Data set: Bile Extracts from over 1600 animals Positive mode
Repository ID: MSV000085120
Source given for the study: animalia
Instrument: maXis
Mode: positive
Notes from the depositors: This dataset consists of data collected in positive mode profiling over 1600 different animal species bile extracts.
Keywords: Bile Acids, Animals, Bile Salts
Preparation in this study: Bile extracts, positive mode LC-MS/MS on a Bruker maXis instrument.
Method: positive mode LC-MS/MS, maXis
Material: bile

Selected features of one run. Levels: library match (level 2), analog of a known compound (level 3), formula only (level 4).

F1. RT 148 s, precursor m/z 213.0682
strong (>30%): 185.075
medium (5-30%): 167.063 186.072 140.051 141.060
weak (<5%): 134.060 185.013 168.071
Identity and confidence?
Ion C9H13N2O2S+; neutral C9H12N2O2S, RDBE 5; structure open.
Peak assignments: 185.075 = C8H13N2OS+ loss of CO; 167.063 = C8H11N2S+ loss of CH2O2; 134.060 = C8H8NO+ loss of CH5NOS

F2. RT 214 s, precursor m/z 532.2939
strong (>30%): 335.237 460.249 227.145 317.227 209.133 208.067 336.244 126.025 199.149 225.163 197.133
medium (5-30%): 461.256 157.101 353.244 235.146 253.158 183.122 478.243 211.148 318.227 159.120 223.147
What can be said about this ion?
Likely formula C26H45NO8S ([M+H]+, ion C26H46NO8S+). Likely class: Steroids and steroid derivatives.
Ranked candidates for C26H45NO8S [M+H]+: CC(CCC(=O)NCCS(=O)(=O)O)C1CCC2(O)C3C(O)CC4CC(O)CC(O)C4(C)C3CCC12C (4%); CC(CCC(=O)NCCS(=O)(=O)O)C1CCC2C3C(O)C(O)C4CC(O)CCC4(C)C3CC(O)C12C (in silico) (3%); CC(CCC(=O)NCCS(=O)(=O)O)C1CCC2C3C(O)CC4CC(O)CC(O)C4(C)C3CC(O)C12C (in silico) (3%); not listed (90%)
Peak assignments: 478.243 = C22H40NO8S+ loss of C4H6; 461.256 = C23H41O7S+ loss of C3H5NO; 336.244 = C24H32O+•; 335.237 = C24H31O+; 317.227 = C24H29+; 253.158 = C18H21O+; 227.145 = C13H23OS+; 225.163 = C17H21+; 223.147 = C17H19+; 211.148 = C16H19+; 209.133 = C16H17+; 199.149 = C15H19+; 197.133 = C15H17+; 159.120 = C9H19S+; 157.101 = C12H13+

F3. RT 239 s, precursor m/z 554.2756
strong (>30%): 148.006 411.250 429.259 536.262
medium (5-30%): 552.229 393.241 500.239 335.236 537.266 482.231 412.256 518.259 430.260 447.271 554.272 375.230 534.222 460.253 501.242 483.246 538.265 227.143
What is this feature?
Level 3: related to the [M+Na]+ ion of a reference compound, CC(CCC(=O)NCCS(=O)(=O)O)C1C(O)CC2C3C(O)CC4CC(O)CCC4(C)C3CCC21C, with +O (+15.9949 Da). Ion C26H45NNaO8S+, neutral C26H45NO8S. The formula is firmer than the structure.
Peak assignments: 554.272 = C26H45NNaO8S+ precursor; 536.262 = C26H43NNaO7S+ loss of H2O; 429.259 = C24H38NaO5+; 148.006 = C4H6NO3S+

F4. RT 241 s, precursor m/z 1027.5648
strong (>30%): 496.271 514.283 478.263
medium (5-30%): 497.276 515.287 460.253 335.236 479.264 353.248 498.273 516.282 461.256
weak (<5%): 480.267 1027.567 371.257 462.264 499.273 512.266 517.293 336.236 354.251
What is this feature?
Ion formula C52H87N2O14S2+; adduct and structure open. Likely class: Steroids and steroid derivatives.

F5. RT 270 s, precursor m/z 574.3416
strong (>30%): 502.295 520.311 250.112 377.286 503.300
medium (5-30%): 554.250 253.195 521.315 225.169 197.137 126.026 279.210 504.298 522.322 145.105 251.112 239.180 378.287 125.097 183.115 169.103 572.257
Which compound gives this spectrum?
Likely formula C29H51NO8S ([M+H]+, ion C29H52NO8S+).
Peak assignments: 520.311 = C29H46NO5S+ loss of 3 H2O; 378.287 = C19H40NO6+; 279.210 = C21H27+; 253.195 = C19H25+; 250.112 = C10H20NO4S+; 239.180 = C18H23+; 225.169 = C14H25S+; 197.137 = C12H21S+; 183.115 = C14H15+; 169.103 = C10H17S+; 145.105 = C8H17S+; 125.097 = C8H13O+

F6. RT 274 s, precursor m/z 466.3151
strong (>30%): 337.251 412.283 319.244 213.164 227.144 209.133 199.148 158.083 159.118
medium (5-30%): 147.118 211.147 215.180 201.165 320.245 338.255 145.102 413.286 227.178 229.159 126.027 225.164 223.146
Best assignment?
Formula C26H43NO6, ion [M+H]+. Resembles glycocholic acid (CC(CCC(=O)NCC(=O)O)C1CCC2C3C(O)CC4CC(O)CCC4(C)C3CC(O)C12C) but not peak for peak; possibly an isomer. The spectrum does not separate it from glycohyocholic acid (CC(CCC(=O)NCC(=O)O)C1CCC2C3C(O)C(O)C4CC(O)CCC4(C)C3CCC12C).
Peak assignments: 412.283 = C26H38NO3+ loss of 3 H2O; 337.251 = C24H33O+; 319.244 = C24H31+; 229.159 = C16H21O+; 227.178 = C17H23+; 227.144 = C16H19O+; 225.164 = C17H21+; 213.164 = C16H21+; 211.147 = C16H19+; 209.133 = C16H17+; 199.148 = C15H19+; 159.118 = C12H15+; 145.102 = C11H13+

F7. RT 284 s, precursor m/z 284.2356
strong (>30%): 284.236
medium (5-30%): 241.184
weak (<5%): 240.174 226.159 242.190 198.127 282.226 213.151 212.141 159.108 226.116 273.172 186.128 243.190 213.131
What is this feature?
Ion formula C20H30N+; adduct and structure open.
Peak assignments: 284.236 = C20H30N+ precursor; 242.190 = C17H24N+ loss of C3H6; 241.184 = C17H23N+•; 240.174 = C17H22N+ loss of C3H8; 226.159 = C16H20N+ loss of C4H10; 198.127 = C14H16N+ loss of C6H14; 186.128 = C13H16N+ loss of C7H14

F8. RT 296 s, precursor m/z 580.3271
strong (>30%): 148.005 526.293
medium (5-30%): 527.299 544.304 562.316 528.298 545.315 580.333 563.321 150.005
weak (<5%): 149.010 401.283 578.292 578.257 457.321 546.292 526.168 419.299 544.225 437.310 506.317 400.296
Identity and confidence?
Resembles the [M+Na]+ spectrum of (((3a,7a,14a)-3,7,14-trihydroxy-24-oxocholan-24-yl)amino)ethanesulfonic acid (CC(CCC(=O)NCCS(=O)(=O)O)C1CCC2(O)C3C(O)CC4CC(O)CCC4(C)C3CCC12C, m/z 538.2809); the precursor differs by +C3H6. Formula C29H51NO7S, [M+Na]+. The link is tentative.
Peak assignments: 580.333 = C29H51NNaO7S+ precursor; 562.316 = C29H49NNaO6S+ loss of H2O; 506.317 = C25H48NO7S+ loss of C4H3Na; 148.005 = C4H6NO3S+

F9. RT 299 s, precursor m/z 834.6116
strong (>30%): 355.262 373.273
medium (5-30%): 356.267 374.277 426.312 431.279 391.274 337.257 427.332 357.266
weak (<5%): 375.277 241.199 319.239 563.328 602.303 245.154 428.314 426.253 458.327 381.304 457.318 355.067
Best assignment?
Ion formula C48H84NO10+; adduct and structure open.
Peak assignments: 431.279 = C26H39O5+; 426.312 = C28H42O3+•; 391.274 = C23H37NO4+•; 373.273 = C24H37O3+; 355.262 = C24H35O2+; 337.257 = C17H37O6+

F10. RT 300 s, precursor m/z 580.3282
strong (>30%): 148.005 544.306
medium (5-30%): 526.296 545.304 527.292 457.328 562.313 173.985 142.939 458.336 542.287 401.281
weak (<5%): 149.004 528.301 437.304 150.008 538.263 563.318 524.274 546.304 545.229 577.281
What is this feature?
Likely formula C29H51NO7S ([M+Na]+, ion C29H51NNaO7S+).
Ranked candidates for C29H51NO7S [M+Na]+: CC(CCCC(C)C1CCC2C3C(O)CC4CC(O)CCC4(C)C3CC(O)C12C)C(=O)NCCS(=O)(=O)O (30%); not listed (70%)
Peak assignments: 562.313 = C29H49NNaO6S+ loss of H2O; 457.328 = C27H46NaO4+; 173.985 = C5H4NO4S+; 148.005 = C4H6NO3S+

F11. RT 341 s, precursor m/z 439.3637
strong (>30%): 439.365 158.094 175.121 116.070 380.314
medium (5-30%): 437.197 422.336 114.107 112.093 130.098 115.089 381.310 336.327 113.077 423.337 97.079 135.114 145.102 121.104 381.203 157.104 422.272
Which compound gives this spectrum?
Likely formula C24H46N4O3 ([M+H]+, ion C24H47N4O3+). Likely class: Carboxylic acids and derivatives.
Peak assignments: 439.365 = C24H47N4O3+ precursor; 422.336 = C24H44N3O3+ loss of NH3; 381.310 = C22H41N2O3+ loss of C2H6N2; 380.314 = C23H42NO3+ loss of CH5N3; 336.327 = C22H42NO+; 145.102 = C11H13+; 135.114 = C5H15N2O2+; 130.098 = C5H12N3O+; 116.070 = C5H10NO2+

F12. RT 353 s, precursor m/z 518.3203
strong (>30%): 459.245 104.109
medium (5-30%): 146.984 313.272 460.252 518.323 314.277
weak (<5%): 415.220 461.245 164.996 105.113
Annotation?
Lipid LPC 16:0 (C24H50NO7P, [M+Na]+); chains and positions are not fixed.
Peak assignments: 518.323 = C24H50NNaO7P+ precursor; 459.245 = C21H41NaO7P+ loss of C3H9N; 415.220 = C19H37NaO6P+; 313.272 = C19H37O3+; 146.984 = C4H4O4P+
